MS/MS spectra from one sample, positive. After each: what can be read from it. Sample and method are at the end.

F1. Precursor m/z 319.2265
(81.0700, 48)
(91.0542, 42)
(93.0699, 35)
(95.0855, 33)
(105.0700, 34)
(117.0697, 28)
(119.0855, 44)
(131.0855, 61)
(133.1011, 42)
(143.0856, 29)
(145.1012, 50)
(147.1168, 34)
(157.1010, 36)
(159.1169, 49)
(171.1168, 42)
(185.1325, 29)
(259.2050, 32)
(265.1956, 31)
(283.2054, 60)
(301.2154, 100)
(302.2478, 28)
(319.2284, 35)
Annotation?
Composition C20H31O3+; not identified further. RT 4.9 min.
Peak formulas, by exact mass: m/z 319.2284 C20H31O3+ (precursor); m/z 301.2154 C20H29O2+ loss of H2O; m/z 283.2054 C20H27O+ loss of 2 H2O; m/z 265.1956 C20H25+ loss of 3 H2O; m/z 259.2050 C18H27O+ loss of C2H4O2; m/z 185.1325 C14H17+ loss of C6H14O3; m/z 171.1168 C13H15+ loss of C7H16O3; m/z 159.1169 C12H15+ loss of C8H16O3; m/z 157.1010 C12H13+ loss of C8H18O3; m/z 147.1168 C11H15+ loss of C9H16O3; m/z 145.1012 C11H13+ loss of C9H18O3; m/z 143.0856 C11H11+ loss of C9H20O3; m/z 133.1011 C10H13+ loss of C10H18O3; m/z 131.0855 C10H11+ loss of C10H20O3; m/z 119.0855 C9H11+; m/z 117.0697 C9H9+; m/z 105.0700 C8H9+; m/z 95.0855 C7H11+; m/z 93.0699 C7H9+; m/z 91.0542 C7H7+; m/z 81.0700 C6H9+

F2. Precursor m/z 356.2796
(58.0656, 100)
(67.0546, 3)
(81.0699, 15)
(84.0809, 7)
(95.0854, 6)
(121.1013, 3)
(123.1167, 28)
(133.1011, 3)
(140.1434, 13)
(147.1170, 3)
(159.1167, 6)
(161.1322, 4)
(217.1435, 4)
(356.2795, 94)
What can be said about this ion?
Composition C20H38NO4+; not identified further. Likely class: Fatty Acyls. RT 4.5 min.
Peak formulas, by exact mass: m/z 356.2795 C20H38NO4+ (precursor); m/z 159.1167 C12H15+ loss of C8H23NO4; m/z 140.1434 C9H18N+; m/z 123.1167 C9H15+; m/z 95.0854 C7H11+; m/z 84.0809 C5H10N+; m/z 81.0699 C6H9+; m/z 58.0656 C3H8N+

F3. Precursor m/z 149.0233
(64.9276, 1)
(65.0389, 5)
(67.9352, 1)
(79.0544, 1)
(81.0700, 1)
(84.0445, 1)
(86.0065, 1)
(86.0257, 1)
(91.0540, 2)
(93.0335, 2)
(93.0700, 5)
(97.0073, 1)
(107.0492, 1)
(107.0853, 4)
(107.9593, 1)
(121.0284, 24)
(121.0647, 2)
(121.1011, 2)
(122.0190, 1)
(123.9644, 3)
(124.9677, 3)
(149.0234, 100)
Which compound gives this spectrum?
Composition C8H5O3+; not identified further. RT 5.0 min.
Peak formulas, by exact mass: m/z 149.0234 C8H5O3+ (precursor); m/z 121.0284 C7H5O2+ loss of CO; m/z 93.0335 C6H5O+ loss of C2O2; m/z 65.0389 C5H5+ loss of C3O3

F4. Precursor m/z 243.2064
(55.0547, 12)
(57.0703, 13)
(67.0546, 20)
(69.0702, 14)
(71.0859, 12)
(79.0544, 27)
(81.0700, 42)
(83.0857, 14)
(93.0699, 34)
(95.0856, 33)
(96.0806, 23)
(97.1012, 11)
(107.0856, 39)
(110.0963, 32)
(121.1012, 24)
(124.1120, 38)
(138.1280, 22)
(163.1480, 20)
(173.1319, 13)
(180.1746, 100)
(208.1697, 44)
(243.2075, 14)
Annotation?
Likely formula C13H23NO2 ([M+NH4]+, ion C13H27N2O2+). RT 4.5 min.
Peak formulas, by exact mass: m/z 243.2075 C13H27N2O2+ (precursor); m/z 208.1697 C13H22NO+ loss of H2O + NH3; m/z 180.1746 C12H22N+ loss of CH5NO2; m/z 163.1480 C12H19+ loss of CH8N2O2; m/z 138.1280 C9H16N+ loss of C4H11NO2; m/z 124.1120 C8H14N+ loss of C5H13NO2; m/z 121.1012 C9H13+ loss of C4H14N2O2; m/z 110.0963 C7H12N+ loss of C6H15NO2; m/z 107.0856 C8H11+ loss of C5H16N2O2; m/z 97.1012 C7H13+ loss of C6H14N2O2; m/z 96.0806 C6H10N+ loss of C7H17NO2; m/z 95.0856 C7H11+ loss of C6H16N2O2; m/z 93.0699 C7H9+ loss of C6H18N2O2; m/z 83.0857 C6H11+ loss of C7H16N2O2; m/z 81.0700 C6H9+ loss of C7H18N2O2; m/z 79.0544 C6H7+ loss of C7H20N2O2; m/z 71.0859 C5H11+ loss of C8H16N2O2; m/z 69.0702 C5H9+ loss of C8H18N2O2; m/z 67.0546 C5H7+ loss of C8H20N2O2; m/z 57.0703 C4H9+ loss of C9H18N2O2; m/z 55.0547 C4H7+ loss of C9H20N2O2
Chance of each structure for C13H23NO2 [M+NH4]+: 32% 12-cyanododecanoic acid, N#CCCCCCCCCCCCC(=O)O; 68% something else

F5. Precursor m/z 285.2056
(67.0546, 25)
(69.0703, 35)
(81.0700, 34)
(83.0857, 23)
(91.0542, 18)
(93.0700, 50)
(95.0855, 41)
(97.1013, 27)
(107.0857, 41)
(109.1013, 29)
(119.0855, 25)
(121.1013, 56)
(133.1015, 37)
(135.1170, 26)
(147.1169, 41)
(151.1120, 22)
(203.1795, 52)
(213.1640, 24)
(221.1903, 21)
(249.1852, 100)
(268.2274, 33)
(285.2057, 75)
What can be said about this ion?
Composition C16H29O4+; not identified further. RT 4.8 min.
Peak formulas, by exact mass: m/z 285.2057 C16H29O4+ (precursor); m/z 249.1852 C16H25O2+ loss of 2 H2O; m/z 221.1903 C15H25O+ loss of CH2O2 + H2O; m/z 213.1640 C16H21+ loss of H8O4; m/z 203.1795 C15H23+ loss of CH6O4; m/z 151.1120 C10H15O+ loss of C6H14O3; m/z 147.1169 C11H15+ loss of C5H14O4; m/z 135.1170 C10H15+ loss of C6H14O4; m/z 133.1015 C10H13+ loss of C6H16O4; m/z 121.1013 C9H13+ loss of C7H16O4; m/z 119.0855 C9H11+ loss of C7H18O4; m/z 109.1013 C8H13+ loss of C8H16O4; m/z 107.0857 C8H11+ loss of C8H18O4; m/z 97.1013 C7H13+ loss of C9H16O4; m/z 95.0855 C7H11+ loss of C9H18O4; m/z 93.0700 C7H9+ loss of C9H20O4; m/z 91.0542 C7H7+ loss of C9H22O4; m/z 83.0857 C6H11+; m/z 81.0700 C6H9+; m/z 69.0703 C5H9+; m/z 67.0546 C5H7+

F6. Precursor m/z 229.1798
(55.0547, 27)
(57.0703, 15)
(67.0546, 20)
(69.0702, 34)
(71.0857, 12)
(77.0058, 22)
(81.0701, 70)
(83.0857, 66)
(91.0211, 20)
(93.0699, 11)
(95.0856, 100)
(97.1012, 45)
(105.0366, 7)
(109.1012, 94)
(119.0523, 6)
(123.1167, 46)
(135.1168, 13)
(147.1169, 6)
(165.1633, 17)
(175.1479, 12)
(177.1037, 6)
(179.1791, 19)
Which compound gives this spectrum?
Likely formula C13H24O3 ([M+H]+, ion C13H25O3+). RT 5.1 min.
Peak formulas, by exact mass: m/z 175.1479 C13H19+ loss of 3 H2O; m/z 165.1633 C12H21+ loss of CH2O2 + H2O; m/z 147.1169 C11H15+ loss of C2H10O3; m/z 135.1168 C10H15+ loss of C3H10O3; m/z 123.1167 C9H15+ loss of C4H10O3; m/z 109.1012 C8H13+ loss of C5H12O3; m/z 97.1012 C7H13+ loss of C6H12O3; m/z 95.0856 C7H11+ loss of C6H14O3; m/z 93.0699 C7H9+ loss of C6H16O3; m/z 83.0857 C6H11+ loss of C7H14O3; m/z 81.0701 C6H9+ loss of C7H16O3; m/z 71.0857 C5H11+ loss of C8H14O3; m/z 69.0702 C5H9+ loss of C8H16O3; m/z 67.0546 C5H7+ loss of C8H18O3; m/z 57.0703 C4H9+ loss of C9H16O3; m/z 55.0547 C4H7+ loss of C9H18O3
Chance of each structure for C13H24O3 [M+H]+: 15% 12-keto tridecanoic acid, CC(=O)CCCCCCCCCCC(=O)O; 85% something else

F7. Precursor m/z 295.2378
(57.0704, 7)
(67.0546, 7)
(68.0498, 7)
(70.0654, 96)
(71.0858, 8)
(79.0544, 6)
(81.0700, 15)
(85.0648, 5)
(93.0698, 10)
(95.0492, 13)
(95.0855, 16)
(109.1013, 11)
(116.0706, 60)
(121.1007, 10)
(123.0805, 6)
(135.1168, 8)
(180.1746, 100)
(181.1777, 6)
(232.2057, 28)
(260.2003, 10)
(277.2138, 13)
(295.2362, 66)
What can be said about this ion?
Ion formula probably C17H31N2O2+. This ion alone may not settle the call. RT 5.0 min.
Peak formulas, by exact mass: m/z 295.2362 C17H31N2O2+ (precursor); m/z 260.2003 C17H26NO+ loss of H2O + NH3; m/z 232.2057 C16H26N+ loss of CH5NO2; m/z 180.1746 C12H22N+ loss of C5H9NO2; m/z 135.1168 C10H15+ loss of C7H16N2O2; m/z 123.0805 C8H11O+ loss of C9H20N2O; m/z 121.1007 C9H13+ loss of C8H18N2O2; m/z 116.0706 C5H10NO2+ loss of C12H21N; m/z 109.1013 C8H13+ loss of C9H18N2O2; m/z 95.0855 C7H11+; m/z 95.0492 C6H7O+; m/z 93.0698 C7H9+; m/z 85.0648 C5H9O+; m/z 81.0700 C6H9+; m/z 79.0544 C6H7+; m/z 71.0858 C5H11+; m/z 70.0654 C4H8N+; m/z 68.0498 C4H6N+; m/z 67.0546 C5H7+; m/z 57.0704 C4H9+

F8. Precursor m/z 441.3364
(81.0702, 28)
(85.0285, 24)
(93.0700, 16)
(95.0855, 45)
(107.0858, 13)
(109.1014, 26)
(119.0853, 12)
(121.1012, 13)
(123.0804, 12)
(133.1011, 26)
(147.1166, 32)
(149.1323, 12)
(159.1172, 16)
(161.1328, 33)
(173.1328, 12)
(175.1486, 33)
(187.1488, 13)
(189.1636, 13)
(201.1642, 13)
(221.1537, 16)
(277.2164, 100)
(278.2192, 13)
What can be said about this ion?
Composition C29H45O3+; not identified further. RT 5.3 min.
Peak formulas, by exact mass: m/z 277.2164 C18H29O2+ loss of C11H16O; m/z 221.1537 C14H21O2+; m/z 201.1642 C15H21+; m/z 189.1636 C14H21+; m/z 187.1488 C14H19+; m/z 175.1486 C13H19+; m/z 173.1328 C13H17+; m/z 161.1328 C12H17+; m/z 159.1172 C12H15+; m/z 149.1323 C11H17+; m/z 147.1166 C11H15+; m/z 133.1011 C10H13+; m/z 123.0804 C8H11O+; m/z 121.1012 C9H13+; m/z 119.0853 C9H11+; m/z 109.1014 C8H13+; m/z 107.0858 C8H11+; m/z 95.0855 C7H11+; m/z 93.0700 C7H9+; m/z 85.0285 C4H5O2+; m/z 81.0702 C6H9+

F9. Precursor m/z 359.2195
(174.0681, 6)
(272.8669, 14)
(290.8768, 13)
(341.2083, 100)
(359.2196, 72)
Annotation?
Composition C20H32NaO4+; not identified further. RT 5.0 min.
Peak formulas, by exact mass: m/z 359.2196 C20H32NaO4+ (precursor); m/z 341.2083 C20H30NaO3+ loss of H2O

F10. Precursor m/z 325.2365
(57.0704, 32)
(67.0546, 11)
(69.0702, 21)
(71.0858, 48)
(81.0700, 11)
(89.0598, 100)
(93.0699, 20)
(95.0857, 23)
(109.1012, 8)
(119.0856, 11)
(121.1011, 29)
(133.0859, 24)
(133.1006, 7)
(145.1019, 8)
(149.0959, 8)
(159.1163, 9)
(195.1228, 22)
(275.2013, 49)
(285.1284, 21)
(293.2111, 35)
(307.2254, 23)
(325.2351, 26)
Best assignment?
Ion formula probably C19H33O4+. RT 5.5 min.
Peak formulas, by exact mass: m/z 325.2351 C19H33O4+ (precursor); m/z 293.2111 C18H29O3+ loss of CH4O; m/z 275.2013 C18H27O2+ loss of CH6O2; m/z 159.1163 C12H15+ loss of C7H18O4; m/z 149.0959 C10H13O+ loss of C9H20O3; m/z 145.1019 C11H13+ loss of C8H20O4; m/z 133.1006 C10H13+ loss of C9H20O4; m/z 121.1011 C9H13+; m/z 119.0856 C9H11+; m/z 109.1012 C8H13+; m/z 95.0857 C7H11+; m/z 93.0699 C7H9+; m/z 81.0700 C6H9+; m/z 71.0858 C5H11+; m/z 69.0702 C5H9+; m/z 67.0546 C5H7+; m/z 57.0704 C4H9+

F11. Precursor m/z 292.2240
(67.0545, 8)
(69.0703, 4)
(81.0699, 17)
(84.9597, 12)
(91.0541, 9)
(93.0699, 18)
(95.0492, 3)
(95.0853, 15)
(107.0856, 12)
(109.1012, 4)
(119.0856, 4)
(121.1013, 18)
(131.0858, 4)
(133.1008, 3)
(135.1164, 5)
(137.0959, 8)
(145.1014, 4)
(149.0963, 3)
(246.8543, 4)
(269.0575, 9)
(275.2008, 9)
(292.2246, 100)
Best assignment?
Composition C16H31NNaO2+; not identified further. This ion alone may not settle the call. RT 5.7 min.
Peak formulas, by exact mass: m/z 292.2246 C16H31NNaO2+ (precursor); m/z 149.0963 C10H13O+ loss of C6H18NNaO; m/z 145.1014 C11H13+ loss of C5H18NNaO2; m/z 137.0959 C9H13O+ loss of C7H18NNaO; m/z 135.1164 C10H15+ loss of C6H16NNaO2; m/z 133.1008 C10H13+ loss of C6H18NNaO2; m/z 131.0858 C10H11+ loss of C6H20NNaO2; m/z 121.1013 C9H13+ loss of C7H18NNaO2; m/z 119.0856 C9H11+ loss of C7H20NNaO2; m/z 109.1012 C8H13+ loss of C8H18NNaO2; m/z 107.0856 C8H11+ loss of C8H20NNaO2; m/z 95.0853 C7H11+ loss of C9H20NNaO2; m/z 95.0492 C6H7O+ loss of C10H24NNaO; m/z 93.0699 C7H9+ loss of C9H22NNaO2; m/z 91.0541 C7H7+; m/z 81.0699 C6H9+; m/z 69.0703 C5H9+; m/z 67.0545 C5H7+

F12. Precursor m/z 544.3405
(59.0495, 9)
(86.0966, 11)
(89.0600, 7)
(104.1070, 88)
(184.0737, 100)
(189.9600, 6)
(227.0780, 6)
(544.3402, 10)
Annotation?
Fragments are those of a lysophosphatidylcholine. Mass fits LPC 20:4, C28H50NO7P, as [M+H]+. RT 5.4 min.
Peak formulas, by exact mass: m/z 544.3402 C28H51NO7P+ (precursor); m/z 184.0737 C5H15NO4P+; m/z 104.1070 C5H14NO+; m/z 86.0966 C5H12N+; m/z 59.0495 C3H7O+

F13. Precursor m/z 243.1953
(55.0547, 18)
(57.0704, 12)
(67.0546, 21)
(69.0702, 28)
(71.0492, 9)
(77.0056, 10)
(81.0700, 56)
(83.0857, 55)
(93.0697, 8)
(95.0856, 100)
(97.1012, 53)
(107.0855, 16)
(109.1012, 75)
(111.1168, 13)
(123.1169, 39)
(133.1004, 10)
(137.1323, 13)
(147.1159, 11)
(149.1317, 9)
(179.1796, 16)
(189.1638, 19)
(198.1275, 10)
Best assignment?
Likely formula C14H26O3 ([M+H]+, ion C14H27O3+). Likely class: Fatty Acyls. RT 5.5 min.
Peak formulas, by exact mass: m/z 189.1638 C14H21+ loss of 3 H2O; m/z 179.1796 C13H23+ loss of CH2O2 + H2O; m/z 149.1317 C11H17+ loss of C3H10O3; m/z 147.1159 C11H15+ loss of C3H12O3; m/z 137.1323 C10H17+ loss of C4H10O3; m/z 133.1004 C10H13+ loss of C4H14O3; m/z 123.1169 C9H15+ loss of C5H12O3; m/z 111.1168 C8H15+ loss of C6H12O3; m/z 109.1012 C8H13+ loss of C6H14O3; m/z 107.0855 C8H11+ loss of C6H16O3; m/z 97.1012 C7H13+ loss of C7H14O3; m/z 95.0856 C7H11+ loss of C7H16O3; m/z 93.0697 C7H9+ loss of C7H18O3; m/z 83.0857 C6H11+ loss of C8H16O3; m/z 81.0700 C6H9+ loss of C8H18O3; m/z 71.0492 C4H7O+ loss of C10H20O2; m/z 69.0702 C5H9+ loss of C9H18O3; m/z 67.0546 C5H7+ loss of C9H20O3; m/z 57.0704 C4H9+ loss of C10H18O3; m/z 55.0547 C4H7+ loss of C10H20O3
Chance of each structure for C14H26O3 [M+H]+: 12% 13-keto myristic acid, CC(=O)CCCCCCCCCCCC(=O)O; 88% something else

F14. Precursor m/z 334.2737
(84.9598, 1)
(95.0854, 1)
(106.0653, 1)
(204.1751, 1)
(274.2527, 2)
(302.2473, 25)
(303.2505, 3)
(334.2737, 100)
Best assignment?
Likely formula C21H35NO2 ([M+H]+, ion C21H36NO2+). RT 5.6 min.
Peak formulas, by exact mass: m/z 334.2737 C21H36NO2+ (precursor); m/z 302.2473 C20H32NO+ loss of CH4O; m/z 274.2527 C19H32N+ loss of C2H4O2

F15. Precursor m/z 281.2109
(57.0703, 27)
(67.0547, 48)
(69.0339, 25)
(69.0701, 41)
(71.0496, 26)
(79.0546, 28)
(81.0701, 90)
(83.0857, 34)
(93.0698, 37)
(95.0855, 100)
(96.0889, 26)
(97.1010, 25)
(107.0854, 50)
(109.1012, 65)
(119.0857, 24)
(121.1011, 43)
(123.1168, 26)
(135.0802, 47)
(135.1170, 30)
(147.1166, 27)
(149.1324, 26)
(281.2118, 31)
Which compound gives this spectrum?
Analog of FA 18:2;O; mass difference -16.0313, -CH4. So [M+H]+ of C17H28O3. The formula is firmer than the structure. RT 5.6 min.
Peak formulas, by exact mass: m/z 281.2118 C17H29O3+ (precursor); m/z 149.1324 C11H17+ loss of C6H12O3; m/z 147.1166 C11H15+ loss of C6H14O3; m/z 135.1170 C10H15+ loss of C7H14O3; m/z 135.0802 C9H11O+ loss of C8H18O2; m/z 123.1168 C9H15+ loss of C8H14O3; m/z 121.1011 C9H13+ loss of C8H16O3; m/z 119.0857 C9H11+ loss of C8H18O3; m/z 109.1012 C8H13+ loss of C9H16O3; m/z 107.0854 C8H11+ loss of C9H18O3; m/z 97.1010 C7H13+ loss of C10H16O3; m/z 95.0855 C7H11+ loss of C10H18O3; m/z 93.0698 C7H9+ loss of C10H20O3; m/z 83.0857 C6H11+ loss of C11H18O3; m/z 81.0701 C6H9+; m/z 79.0546 C6H7+; m/z 71.0496 C4H7O+; m/z 69.0701 C5H9+; m/z 69.0339 C4H5O+; m/z 67.0547 C5H7+; m/z 57.0703 C4H9+

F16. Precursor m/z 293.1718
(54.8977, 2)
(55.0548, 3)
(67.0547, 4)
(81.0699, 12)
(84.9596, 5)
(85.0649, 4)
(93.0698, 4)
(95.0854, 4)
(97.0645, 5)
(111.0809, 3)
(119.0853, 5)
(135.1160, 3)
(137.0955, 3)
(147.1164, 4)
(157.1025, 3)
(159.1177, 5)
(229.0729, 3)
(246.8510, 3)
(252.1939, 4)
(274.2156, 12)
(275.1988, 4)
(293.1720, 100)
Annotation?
Composition C15H26NaO4+; not identified further. This ion alone may not settle the call. RT 4.4 min.
Peak formulas, by exact mass: m/z 293.1720 C15H26NaO4+ (precursor); m/z 159.1177 C12H15+ loss of C3H11NaO4; m/z 147.1164 C11H15+ loss of C4H11NaO4; m/z 137.0955 C9H13O+ loss of C6H13NaO3; m/z 135.1160 C10H15+ loss of C5H11NaO4; m/z 119.0853 C9H11+ loss of C6H15NaO4; m/z 111.0809 C7H11O+ loss of C8H15NaO3; m/z 97.0645 C6H9O+ loss of C9H17NaO3; m/z 95.0854 C7H11+ loss of C8H15NaO4; m/z 93.0698 C7H9+; m/z 85.0649 C5H9O+; m/z 81.0699 C6H9+; m/z 67.0547 C5H7+; m/z 55.0548 C4H7+

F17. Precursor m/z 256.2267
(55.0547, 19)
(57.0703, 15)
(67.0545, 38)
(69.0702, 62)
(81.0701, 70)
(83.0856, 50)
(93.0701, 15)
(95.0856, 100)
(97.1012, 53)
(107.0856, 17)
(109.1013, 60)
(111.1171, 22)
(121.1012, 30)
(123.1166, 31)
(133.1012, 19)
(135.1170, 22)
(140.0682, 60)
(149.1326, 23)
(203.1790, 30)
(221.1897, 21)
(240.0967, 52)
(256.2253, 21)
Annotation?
Composition C15H30NO2+; not identified further. RT 5.5 min.
Peak formulas, by exact mass: m/z 256.2253 C15H30NO2+ (precursor); m/z 221.1897 C15H25O+ loss of H2O + NH3; m/z 203.1790 C15H23+ loss of 2 H2O + NH3; m/z 135.1170 C10H15+ loss of C5H15NO2; m/z 133.1012 C10H13+ loss of C5H17NO2; m/z 123.1166 C9H15+ loss of C6H15NO2; m/z 121.1012 C9H13+ loss of C6H17NO2; m/z 111.1171 C8H15+ loss of C7H15NO2; m/z 109.1013 C8H13+ loss of C7H17NO2; m/z 107.0856 C8H11+ loss of C7H19NO2; m/z 97.1012 C7H13+ loss of C8H17NO2; m/z 95.0856 C7H11+ loss of C8H19NO2; m/z 93.0701 C7H9+ loss of C8H21NO2; m/z 83.0856 C6H11+ loss of C9H19NO2; m/z 81.0701 C6H9+ loss of C9H21NO2; m/z 69.0702 C5H9+ loss of C10H21NO2; m/z 67.0545 C5H7+ loss of C10H23NO2; m/z 57.0703 C4H9+ loss of C11H21NO2; m/z 55.0547 C4H7+

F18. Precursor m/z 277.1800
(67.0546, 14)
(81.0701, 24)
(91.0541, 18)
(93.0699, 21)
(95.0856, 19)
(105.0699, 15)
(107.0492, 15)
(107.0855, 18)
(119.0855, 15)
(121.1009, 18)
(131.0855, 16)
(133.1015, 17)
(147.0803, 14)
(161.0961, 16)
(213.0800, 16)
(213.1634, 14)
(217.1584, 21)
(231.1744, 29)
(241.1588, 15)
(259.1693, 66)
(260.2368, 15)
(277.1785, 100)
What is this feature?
Composition C17H25O3+; not identified further. RT 5.6 min.
Peak formulas, by exact mass: m/z 277.1785 C17H25O3+ (precursor); m/z 259.1693 C17H23O2+ loss of H2O; m/z 241.1588 C17H21O+ loss of 2 H2O; m/z 231.1744 C16H23O+ loss of CH2O2; m/z 217.1584 C15H21O+ loss of C2H4O2; m/z 213.1634 C16H21+ loss of CH2O2 + H2O; m/z 161.0961 C11H13O+ loss of C6H12O2; m/z 147.0803 C10H11O+ loss of C7H14O2; m/z 133.1015 C10H13+ loss of C7H12O3; m/z 131.0855 C10H11+ loss of C7H14O3; m/z 121.1009 C9H13+ loss of C8H12O3; m/z 119.0855 C9H11+ loss of C8H14O3; m/z 107.0855 C8H11+ loss of C9H14O3; m/z 107.0492 C7H7O+ loss of C10H18O2; m/z 105.0699 C8H9+ loss of C9H16O3; m/z 95.0856 C7H11+ loss of C10H14O3; m/z 93.0699 C7H9+ loss of C10H16O3; m/z 91.0541 C7H7+ loss of C10H18O3; m/z 81.0701 C6H9+ loss of C11H16O3; m/z 67.0546 C5H7+
Chance of each structure for C17H26O4 [M+H-H2O]+: 6% CCCC(O)C=CC1CCC(=O)C1CC=CCCC(=O)O; 94% something else

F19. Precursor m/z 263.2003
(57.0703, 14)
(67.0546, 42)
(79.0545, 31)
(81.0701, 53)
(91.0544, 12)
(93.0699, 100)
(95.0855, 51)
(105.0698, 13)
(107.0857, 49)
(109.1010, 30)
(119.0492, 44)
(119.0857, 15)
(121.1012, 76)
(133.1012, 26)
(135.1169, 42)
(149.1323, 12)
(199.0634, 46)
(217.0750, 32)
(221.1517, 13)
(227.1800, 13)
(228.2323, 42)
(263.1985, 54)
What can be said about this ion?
Composition C17H27O2+; not identified further. RT 5.1 min.
Peak formulas, by exact mass: m/z 263.1985 C17H27O2+ (precursor); m/z 227.1800 C17H23+ loss of 2 H2O; m/z 149.1323 C11H17+ loss of C6H10O2; m/z 135.1169 C10H15+ loss of C7H12O2; m/z 133.1012 C10H13+ loss of C7H14O2; m/z 121.1012 C9H13+ loss of C8H14O2; m/z 119.0857 C9H11+ loss of C8H16O2; m/z 119.0492 C8H7O+ loss of C9H20O; m/z 109.1010 C8H13+ loss of C9H14O2; m/z 107.0857 C8H11+ loss of C9H16O2; m/z 105.0698 C8H9+ loss of C9H18O2; m/z 95.0855 C7H11+ loss of C10H16O2; m/z 93.0699 C7H9+ loss of C10H18O2; m/z 91.0544 C7H7+ loss of C10H20O2; m/z 81.0701 C6H9+ loss of C11H18O2; m/z 79.0545 C6H7+ loss of C11H20O2; m/z 67.0546 C5H7+ loss of C12H20O2; m/z 57.0703 C4H9+

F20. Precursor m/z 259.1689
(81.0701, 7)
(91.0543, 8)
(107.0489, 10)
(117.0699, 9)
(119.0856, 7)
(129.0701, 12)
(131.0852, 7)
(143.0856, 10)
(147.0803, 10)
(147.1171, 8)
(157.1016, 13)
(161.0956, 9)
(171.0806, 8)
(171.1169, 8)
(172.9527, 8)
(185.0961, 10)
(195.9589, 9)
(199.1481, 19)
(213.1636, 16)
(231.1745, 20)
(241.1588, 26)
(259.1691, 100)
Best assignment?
Composition C17H23O2+; not identified further. May be an in-source fragment of F18. RT 5.6 min.
Peak formulas, by exact mass: m/z 259.1691 C17H23O2+ (precursor); m/z 241.1588 C17H21O+ loss of H2O; m/z 231.1745 C16H23O+ loss of CO; m/z 213.1636 C16H21+ loss of CH2O2; m/z 199.1481 C15H19+ loss of C2H4O2; m/z 185.0961 C13H13O+ loss of C4H10O; m/z 171.1169 C13H15+ loss of C4H8O2; m/z 171.0806 C12H11O+ loss of C5H12O; m/z 161.0956 C11H13O+ loss of C6H10O; m/z 157.1016 C12H13+ loss of C5H10O2; m/z 147.1171 C11H15+ loss of C6H8O2; m/z 147.0803 C10H11O+ loss of C7H12O; m/z 143.0856 C11H11+ loss of C6H12O2; m/z 131.0852 C10H11+ loss of C7H12O2; m/z 129.0701 C10H9+ loss of C7H14O2; m/z 119.0856 C9H11+ loss of C8H12O2; m/z 117.0699 C9H9+ loss of C8H14O2; m/z 107.0489 C7H7O+ loss of C10H16O; m/z 91.0543 C7H7+ loss of C10H16O2; m/z 81.0701 C6H9+ loss of C11H14O2

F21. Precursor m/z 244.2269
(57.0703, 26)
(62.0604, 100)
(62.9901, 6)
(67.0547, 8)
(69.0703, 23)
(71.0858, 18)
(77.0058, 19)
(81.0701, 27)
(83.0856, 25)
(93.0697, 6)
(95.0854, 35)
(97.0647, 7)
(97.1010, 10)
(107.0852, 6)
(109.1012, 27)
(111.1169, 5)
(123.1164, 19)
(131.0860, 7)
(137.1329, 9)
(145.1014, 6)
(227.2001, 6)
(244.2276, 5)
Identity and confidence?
N-acylethanolamine; NAE 12:0; C14H29NO2; [M+H]+. RT 5.7 min.
Peak formulas, by exact mass: m/z 244.2276 C14H30NO2+ (precursor); m/z 227.2001 C14H27O2+ loss of NH3; m/z 123.1164 C9H15+ loss of C5H15NO2; m/z 111.1169 C8H15+ loss of C6H15NO2; m/z 109.1012 C8H13+ loss of C6H17NO2; m/z 107.0852 C8H11+ loss of C6H19NO2; m/z 97.1010 C7H13+ loss of C7H17NO2; m/z 97.0647 C6H9O+ loss of C8H21NO; m/z 95.0854 C7H11+ loss of C7H19NO2; m/z 93.0697 C7H9+ loss of C7H21NO2; m/z 83.0856 C6H11+ loss of C8H19NO2; m/z 81.0701 C6H9+ loss of C8H21NO2; m/z 71.0858 C5H11+ loss of C9H19NO2; m/z 69.0703 C5H9+ loss of C9H21NO2; m/z 67.0547 C5H7+ loss of C9H23NO2; m/z 62.0604 C2H8NO+ loss of C12H22O; m/z 57.0703 C4H9+ loss of C10H21NO2

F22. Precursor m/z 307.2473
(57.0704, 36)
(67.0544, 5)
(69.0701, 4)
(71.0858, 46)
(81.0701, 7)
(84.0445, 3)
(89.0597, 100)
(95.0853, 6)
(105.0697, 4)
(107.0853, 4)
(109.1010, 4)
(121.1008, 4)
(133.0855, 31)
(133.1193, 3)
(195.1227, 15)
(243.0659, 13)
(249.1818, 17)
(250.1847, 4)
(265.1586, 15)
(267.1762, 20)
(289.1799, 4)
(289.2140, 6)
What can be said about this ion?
Likely formula C16H34O5 ([M+H]+, ion C16H35O5+). RT 5.5 min.
Peak formulas, by exact mass: m/z 195.1227 C8H19O5+ loss of C8H16; m/z 133.0855 C6H13O3+ loss of C10H22O2; m/z 121.1008 C9H13+ loss of C7H22O5; m/z 109.1010 C8H13+ loss of C8H22O5; m/z 107.0853 C8H11+; m/z 105.0697 C8H9+; m/z 95.0853 C7H11+; m/z 89.0597 C4H9O2+; m/z 81.0701 C6H9+; m/z 71.0858 C5H11+; m/z 67.0544 C5H7+; m/z 57.0704 C4H9+
Chance of each structure for C16H34O5 [M+H]+: 42% CCCCCCCCOCCOCCOCCOCCO; 58% something else

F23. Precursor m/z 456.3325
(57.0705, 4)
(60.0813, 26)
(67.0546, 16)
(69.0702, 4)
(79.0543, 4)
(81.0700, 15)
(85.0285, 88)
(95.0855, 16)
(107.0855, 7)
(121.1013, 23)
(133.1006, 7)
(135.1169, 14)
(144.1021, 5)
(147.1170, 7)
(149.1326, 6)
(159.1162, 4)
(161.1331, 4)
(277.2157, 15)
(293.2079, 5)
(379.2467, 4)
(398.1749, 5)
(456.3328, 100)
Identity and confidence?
Lipid: CAR 18:2;O2 (C25H45NO6, [M+H]+). Only the carbons, unsaturation and extra oxygens of the chain are known. RT 5.2 min.
Peak formulas, by exact mass: m/z 456.3328 C25H46NO6+ (precursor); m/z 379.2467 C22H35O5+ loss of C3H11NO; m/z 277.2157 C18H29O2+ loss of C7H17NO4; m/z 161.1331 C12H17+; m/z 159.1162 C12H15+; m/z 149.1326 C11H17+; m/z 147.1170 C11H15+; m/z 144.1021 C7H14NO2+; m/z 135.1169 C10H15+; m/z 133.1006 C10H13+; m/z 121.1013 C9H13+; m/z 107.0855 C8H11+; m/z 95.0855 C7H11+; m/z 85.0285 C4H5O2+; m/z 81.0700 C6H9+; m/z 79.0543 C6H7+; m/z 69.0702 C5H9+; m/z 67.0546 C5H7+; m/z 60.0813 C3H10N+; m/z 57.0705 C4H9+

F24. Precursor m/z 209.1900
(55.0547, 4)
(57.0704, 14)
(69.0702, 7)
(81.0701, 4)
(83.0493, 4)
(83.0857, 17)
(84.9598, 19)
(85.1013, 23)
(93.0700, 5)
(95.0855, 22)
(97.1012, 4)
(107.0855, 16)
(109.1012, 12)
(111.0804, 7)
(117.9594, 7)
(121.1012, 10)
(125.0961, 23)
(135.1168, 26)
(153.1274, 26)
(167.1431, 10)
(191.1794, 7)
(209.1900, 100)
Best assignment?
Composition C14H25O+; not identified further. RT 5.3 min.
Peak formulas, by exact mass: m/z 209.1900 C14H25O+ (precursor); m/z 191.1794 C14H23+ loss of H2O; m/z 167.1431 C11H19O+ loss of C3H6; m/z 153.1274 C10H17O+ loss of C4H8; m/z 135.1168 C10H15+ loss of C4H10O; m/z 125.0961 C8H13O+ loss of C6H12; m/z 121.1012 C9H13+ loss of C5H12O; m/z 111.0804 C7H11O+ loss of C7H14; m/z 109.1012 C8H13+ loss of C6H12O; m/z 107.0855 C8H11+ loss of C6H14O; m/z 97.1012 C7H13+ loss of C7H12O; m/z 95.0855 C7H11+ loss of C7H14O; m/z 93.0700 C7H9+ loss of C7H16O; m/z 85.1013 C6H13+ loss of C8H12O; m/z 83.0857 C6H11+ loss of C8H14O; m/z 83.0493 C5H7O+ loss of C9H18; m/z 81.0701 C6H9+ loss of C8H16O; m/z 69.0702 C5H9+ loss of C9H16O; m/z 57.0704 C4H9+ loss of C10H16O; m/z 55.0547 C4H7+ loss of C10H18O

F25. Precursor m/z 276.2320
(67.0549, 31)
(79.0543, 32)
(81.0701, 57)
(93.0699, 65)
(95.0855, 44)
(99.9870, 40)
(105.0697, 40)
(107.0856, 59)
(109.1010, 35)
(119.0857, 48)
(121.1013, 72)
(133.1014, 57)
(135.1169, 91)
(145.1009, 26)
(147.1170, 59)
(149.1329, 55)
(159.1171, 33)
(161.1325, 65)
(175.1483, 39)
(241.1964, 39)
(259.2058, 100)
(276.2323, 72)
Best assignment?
Composition C18H30NO+; not identified further. RT 5.5 min.
Peak formulas, by exact mass: m/z 276.2323 C18H30NO+ (precursor); m/z 259.2058 C18H27O+ loss of NH3; m/z 175.1483 C13H19+ loss of C5H11NO; m/z 161.1325 C12H17+ loss of C6H13NO; m/z 159.1171 C12H15+ loss of C6H15NO; m/z 149.1329 C11H17+ loss of C7H13NO; m/z 147.1170 C11H15+ loss of C7H15NO; m/z 145.1009 C11H13+ loss of C7H17NO; m/z 135.1169 C10H15+ loss of C8H15NO; m/z 133.1014 C10H13+ loss of C8H17NO; m/z 121.1013 C9H13+ loss of C9H17NO; m/z 119.0857 C9H11+ loss of C9H19NO; m/z 109.1010 C8H13+ loss of C10H17NO; m/z 107.0856 C8H11+ loss of C10H19NO; m/z 105.0697 C8H9+ loss of C10H21NO; m/z 95.0855 C7H11+ loss of C11H19NO; m/z 93.0699 C7H9+ loss of C11H21NO; m/z 81.0701 C6H9+ loss of C12H21NO; m/z 79.0543 C6H7+ loss of C12H23NO; m/z 67.0549 C5H7+

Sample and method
Organism: Mus musculus
MS platform: Q Exactive
Sample metadata: extract: methanol-water (4:1); strain: C57BL/6N; method: C18 reverse phase, positive mode, Q Exactive; material: serum; treatment: control (no sleep deprivation); health: healthy
Project: ONR Primary - plasma
